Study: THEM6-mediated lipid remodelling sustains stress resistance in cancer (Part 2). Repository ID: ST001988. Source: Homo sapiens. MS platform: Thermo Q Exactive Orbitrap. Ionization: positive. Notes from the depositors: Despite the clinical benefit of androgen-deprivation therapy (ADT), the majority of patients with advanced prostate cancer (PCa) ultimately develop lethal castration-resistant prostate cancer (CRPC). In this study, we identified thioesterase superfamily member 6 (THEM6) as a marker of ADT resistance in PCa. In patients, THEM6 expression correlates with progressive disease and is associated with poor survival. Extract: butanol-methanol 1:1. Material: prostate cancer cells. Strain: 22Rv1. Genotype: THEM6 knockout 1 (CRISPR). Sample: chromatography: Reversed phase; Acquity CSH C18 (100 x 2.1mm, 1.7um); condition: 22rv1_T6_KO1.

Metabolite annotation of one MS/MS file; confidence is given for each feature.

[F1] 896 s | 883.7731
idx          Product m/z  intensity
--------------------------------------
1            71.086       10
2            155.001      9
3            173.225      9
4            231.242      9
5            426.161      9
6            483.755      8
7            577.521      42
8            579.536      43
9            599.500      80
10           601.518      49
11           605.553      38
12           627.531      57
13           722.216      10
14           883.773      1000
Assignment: C55H104NaO6+; most likely C55H104O6 as [M+Na]+. No structure assigned. Confidence 0.96.
Peaks: 71.086: C5H11+ | 577.521: C37H69O4+ | 579.536: C37H71O4+ | 599.500: C37H68NaO4+ | 605.553: C39H73O4+ | 627.531: C39H72NaO4+ | 883.773: precursor

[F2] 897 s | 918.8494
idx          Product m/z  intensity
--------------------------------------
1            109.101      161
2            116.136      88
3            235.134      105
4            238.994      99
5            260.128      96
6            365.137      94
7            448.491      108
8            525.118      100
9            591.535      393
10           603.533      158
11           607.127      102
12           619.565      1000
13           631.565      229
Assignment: triacylglycerol; TG 55:2; C58H108O6; [M+NH4]+. Sum composition; the individual chains are not resolved.
Peaks: 109.101: C8H13+ | 235.134: C14H19O3+ | 260.128: C15H18NO3+ | 591.535: C38H71O4+ | 603.533: C39H71O4+ | 619.565: C40H75O4+ | 631.565: C41H75O4+

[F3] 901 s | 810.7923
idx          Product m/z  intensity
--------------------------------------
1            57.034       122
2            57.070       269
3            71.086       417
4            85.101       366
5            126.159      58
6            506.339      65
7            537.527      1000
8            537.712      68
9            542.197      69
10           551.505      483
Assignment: Best ion formula, uncertain: C51H104NO5+.
Peaks: 57.034: C3H5O+ | 57.070: C4H9+ | 71.086: C5H11+ | 85.101: C6H13+ | 537.527: C35H69O3+

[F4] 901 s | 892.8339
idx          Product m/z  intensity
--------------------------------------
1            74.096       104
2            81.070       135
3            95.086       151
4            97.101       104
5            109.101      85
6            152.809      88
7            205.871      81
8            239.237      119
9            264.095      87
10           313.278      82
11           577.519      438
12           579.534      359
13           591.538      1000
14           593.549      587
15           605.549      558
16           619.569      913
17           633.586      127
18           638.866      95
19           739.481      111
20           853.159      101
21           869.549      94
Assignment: Composition C56H110NO6+; not identified further. Class: Glycerolipids. Confidence 1.00.
Peaks: 81.070: C6H9+ | 95.086: C7H11+ | 97.101: C7H13+ | 109.101: C8H13+ | 239.237: C16H31O+ | 577.519: C37H69O4+ | 579.534: C37H71O4+ | 591.538: C38H71O4+ | 593.549: C38H73O4+ | 605.549: C39H73O4+ | 619.569: C40H75O4+

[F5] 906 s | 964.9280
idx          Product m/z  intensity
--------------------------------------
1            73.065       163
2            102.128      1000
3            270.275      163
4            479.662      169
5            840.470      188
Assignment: Composition C61H122NO6+; not identified further. Class: Glycerolipids. Confidence 0.91.
Peaks: 73.065: C4H9O+

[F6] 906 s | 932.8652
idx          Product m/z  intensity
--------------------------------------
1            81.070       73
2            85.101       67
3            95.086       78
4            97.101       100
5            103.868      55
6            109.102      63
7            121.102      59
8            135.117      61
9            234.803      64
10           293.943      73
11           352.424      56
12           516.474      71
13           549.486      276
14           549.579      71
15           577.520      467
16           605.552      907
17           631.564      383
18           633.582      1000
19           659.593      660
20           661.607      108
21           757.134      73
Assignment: Level 3: TG 56:2 | C59H110O6 | [M+NH4]+. Sum composition; the individual chains are not resolved.
Peaks: 81.070: C6H9+ | 85.101: C6H13+ | 95.086: C7H11+ | 97.101: C7H13+ | 109.102: C8H13+ | 121.102: C9H13+ | 135.117: C10H15+ | 549.486: C35H65O4+ | 577.520: C37H69O4+ | 605.552: C39H73O4+ | 633.582: C41H77O4+

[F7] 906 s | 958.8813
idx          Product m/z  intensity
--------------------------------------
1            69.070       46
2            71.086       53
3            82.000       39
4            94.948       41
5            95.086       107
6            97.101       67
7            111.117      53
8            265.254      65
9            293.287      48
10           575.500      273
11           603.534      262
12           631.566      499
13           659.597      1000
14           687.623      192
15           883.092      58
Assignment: [M+NH4]+ of TG 58:3, C61H112O6 (rule-based lipid annotation). Only the total of carbons and double bonds is known.
Peaks: 69.070: C5H9+ | 71.086: C5H11+ | 95.086: C7H11+ | 97.101: C7H13+ | 111.117: C8H15+ | 603.534: C39H71O4+ | 631.566: C41H75O4+ | 659.597: C43H79O4+

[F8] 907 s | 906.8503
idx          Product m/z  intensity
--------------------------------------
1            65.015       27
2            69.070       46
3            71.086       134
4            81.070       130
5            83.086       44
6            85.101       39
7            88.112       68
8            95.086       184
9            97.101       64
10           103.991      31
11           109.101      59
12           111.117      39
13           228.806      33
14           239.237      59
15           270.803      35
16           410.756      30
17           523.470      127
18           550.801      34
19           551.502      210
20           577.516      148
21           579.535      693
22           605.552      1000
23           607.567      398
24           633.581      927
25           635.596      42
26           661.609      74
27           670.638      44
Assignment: triacylglycerol; TG 54:1; C57H108O6; [M+NH4]+.
Peaks: 69.070: C5H9+ | 71.086: C5H11+ | 81.070: C6H9+ | 83.086: C6H11+ | 88.112: C5H14N+ | 95.086: C7H11+ | 97.101: C7H13+ | 109.101: C8H13+ | 239.237: C16H31O+ | 551.502: C35H67O4+ | 579.535: C37H71O4+ | 605.552: C39H73O4+ | 607.567: C39H75O4+ | 633.581: C41H77O4+ | 635.596: C41H79O4+ | 670.638: C41H84NO5+

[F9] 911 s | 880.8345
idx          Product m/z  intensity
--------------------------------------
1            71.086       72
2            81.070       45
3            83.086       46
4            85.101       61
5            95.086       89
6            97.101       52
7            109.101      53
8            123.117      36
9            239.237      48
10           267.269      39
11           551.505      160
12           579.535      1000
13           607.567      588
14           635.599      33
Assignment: triacylglycerol; TG 52:0; C55H106O6; [M+NH4]+. Sum composition; the individual chains are not resolved.
Peaks: 71.086: C5H11+ | 81.070: C6H9+ | 83.086: C6H11+ | 85.101: C6H13+ | 95.086: C7H11+ | 97.101: C7H13+ | 109.101: C8H13+ | 239.237: C16H31O+ | 551.505: C35H67O4+ | 579.535: C37H71O4+ | 607.567: C39H75O4+

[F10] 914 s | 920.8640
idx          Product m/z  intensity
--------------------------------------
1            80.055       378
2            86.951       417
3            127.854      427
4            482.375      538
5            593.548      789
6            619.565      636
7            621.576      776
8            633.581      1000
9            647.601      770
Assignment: triacylglycerol; TG 55:1; C58H110O6; [M+NH4]+.
Peaks: 619.565: C40H75O4+ | 633.581: C41H77O4+ | 647.601: C42H79O4+

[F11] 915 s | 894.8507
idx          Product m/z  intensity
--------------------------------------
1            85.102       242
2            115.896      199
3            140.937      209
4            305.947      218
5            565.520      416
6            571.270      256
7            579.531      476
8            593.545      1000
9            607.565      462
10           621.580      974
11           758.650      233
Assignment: triacylglycerol; TG 53:0; C56H108O6; [M+NH4]+. Sum composition; the individual chains are not resolved.
Peaks: 85.102: C6H13+ | 565.520: C36H69O4+ | 607.565: C39H75O4+ | 621.580: C40H77O4+

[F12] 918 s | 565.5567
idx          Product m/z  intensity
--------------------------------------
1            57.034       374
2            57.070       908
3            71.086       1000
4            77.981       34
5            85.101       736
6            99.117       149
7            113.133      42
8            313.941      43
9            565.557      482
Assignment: Level 4: C37H73O3+.
Peaks: 57.034: C3H5O+ | 57.070: C4H9+ | 71.086: C5H11+ | 85.101: C6H13+ | 99.117: C7H15+ | 113.133: C8H17+ | 565.557: precursor

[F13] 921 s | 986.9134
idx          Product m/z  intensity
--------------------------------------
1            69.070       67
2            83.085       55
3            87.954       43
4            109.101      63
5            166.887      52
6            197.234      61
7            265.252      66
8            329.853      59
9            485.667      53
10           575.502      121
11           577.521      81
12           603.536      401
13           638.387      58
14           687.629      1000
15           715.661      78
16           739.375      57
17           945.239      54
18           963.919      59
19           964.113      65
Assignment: [M+NH4]+ of TG 60:3, C63H116O6 (rule-based lipid annotation).
Peaks: 69.070: C5H9+ | 83.085: C6H11+ | 109.101: C8H13+ | 265.252: C18H33O+ | 575.502: C37H67O4+ | 577.521: C37H69O4+ | 603.536: C39H71O4+ | 687.629: C45H83O4+ | 715.661: C47H87O4+

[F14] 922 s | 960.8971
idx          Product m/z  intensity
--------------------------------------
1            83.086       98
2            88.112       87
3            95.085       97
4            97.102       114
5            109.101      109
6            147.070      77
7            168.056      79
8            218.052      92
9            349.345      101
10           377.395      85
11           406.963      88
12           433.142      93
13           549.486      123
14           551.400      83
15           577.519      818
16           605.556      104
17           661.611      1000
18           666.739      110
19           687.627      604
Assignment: [M+NH4]+ of TG 58:2, C61H114O6 (rule-based lipid annotation). Sum composition; the individual chains are not resolved.
Peaks: 83.086: C6H11+ | 88.112: C5H14N+ | 95.085: C7H11+ | 97.102: C7H13+ | 109.101: C8H13+ | 349.345: C24H45O+ | 549.486: C35H65O4+ | 577.519: C37H69O4+ | 661.611: C43H81O4+ | 687.627: C45H83O4+

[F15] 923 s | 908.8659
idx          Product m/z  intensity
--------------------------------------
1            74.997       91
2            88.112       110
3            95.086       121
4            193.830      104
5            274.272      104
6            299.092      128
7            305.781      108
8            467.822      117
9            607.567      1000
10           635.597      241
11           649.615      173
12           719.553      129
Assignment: Composition C57H114NO6+; not identified further. Class: Glycerolipids. Confidence 1.00.
Peaks: 95.086: C7H11+ | 607.567: C39H75O4+ | 635.597: C41H79O4+ | 649.615: C42H81O4+

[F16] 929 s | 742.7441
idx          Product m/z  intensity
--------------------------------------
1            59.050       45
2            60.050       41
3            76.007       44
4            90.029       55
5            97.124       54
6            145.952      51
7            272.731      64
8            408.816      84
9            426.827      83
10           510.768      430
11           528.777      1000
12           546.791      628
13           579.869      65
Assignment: Unknown.

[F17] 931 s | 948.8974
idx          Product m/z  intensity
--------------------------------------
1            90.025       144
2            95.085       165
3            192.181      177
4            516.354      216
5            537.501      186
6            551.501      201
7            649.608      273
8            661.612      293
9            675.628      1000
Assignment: Level 3: TG 57:1 | C60H114O6 | [M+NH4]+. Only the total of carbons and double bonds is known.
Peaks: 95.085: C7H11+ | 661.612: C43H81O4+ | 675.628: C44H83O4+

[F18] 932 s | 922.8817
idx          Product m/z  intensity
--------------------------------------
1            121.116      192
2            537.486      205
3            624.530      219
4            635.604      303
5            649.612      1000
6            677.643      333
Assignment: C58H116NO6+; most likely C58H112O6 as [M+NH4]+. No structure assigned. Class: Glycerolipids. Confidence 0.96.
Peaks: 537.486: C34H65O4+ | 649.612: C42H81O4+ | 677.643: C44H85O4+

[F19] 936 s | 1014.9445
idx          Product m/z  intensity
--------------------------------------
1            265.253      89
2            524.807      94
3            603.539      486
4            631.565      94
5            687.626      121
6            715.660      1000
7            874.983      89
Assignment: triacylglycerol; TG 62:3; C65H120O6; [M+NH4]+.
Peaks: 265.253: C18H33O+ | 631.565: C41H75O4+ | 715.660: C47H87O4+

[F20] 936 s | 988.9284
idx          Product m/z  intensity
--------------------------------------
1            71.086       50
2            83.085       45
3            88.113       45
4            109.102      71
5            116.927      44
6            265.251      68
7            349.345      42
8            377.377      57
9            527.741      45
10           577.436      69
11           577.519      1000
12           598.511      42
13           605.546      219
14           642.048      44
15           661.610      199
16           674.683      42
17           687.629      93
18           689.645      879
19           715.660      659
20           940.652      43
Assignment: triacylglycerol; TG 60:2; C63H118O6; [M+NH4]+. Only the total of carbons and double bonds is known.
Peaks: 71.086: C5H11+ | 83.085: C6H11+ | 88.113: C5H14N+ | 109.102: C8H13+ | 349.345: C24H45O+ | 377.377: C26H49O+ | 577.519: C37H69O4+ | 674.683: C45H88NO2+ | 687.629: C45H83O4+ | 689.645: C45H85O4+ | 715.660: C47H87O4+

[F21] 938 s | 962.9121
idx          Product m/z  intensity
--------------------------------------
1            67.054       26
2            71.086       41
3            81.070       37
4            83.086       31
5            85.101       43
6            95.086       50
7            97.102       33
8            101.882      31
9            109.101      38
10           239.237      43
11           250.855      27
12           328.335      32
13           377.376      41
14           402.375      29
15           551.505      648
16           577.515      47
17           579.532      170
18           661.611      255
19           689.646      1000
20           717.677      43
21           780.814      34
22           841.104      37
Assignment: Level 3: TG 58:1 | C61H116O6 | [M+NH4]+. Sum composition; the individual chains are not resolved.
Peaks: 71.086: C5H11+ | 85.101: C6H13+ | 95.086: C7H11+ | 239.237: C16H31O+ | 551.505: C35H67O4+ | 661.611: C43H81O4+ | 689.646: C45H85O4+ | 717.677: C47H89O4+

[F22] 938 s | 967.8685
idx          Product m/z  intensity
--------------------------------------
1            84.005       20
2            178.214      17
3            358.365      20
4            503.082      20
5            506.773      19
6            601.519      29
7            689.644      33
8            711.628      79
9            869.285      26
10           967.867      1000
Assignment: Best ion formula, uncertain: C61H116NaO6+.
Peaks: 711.628: C45H84NaO4+ | 967.867: precursor
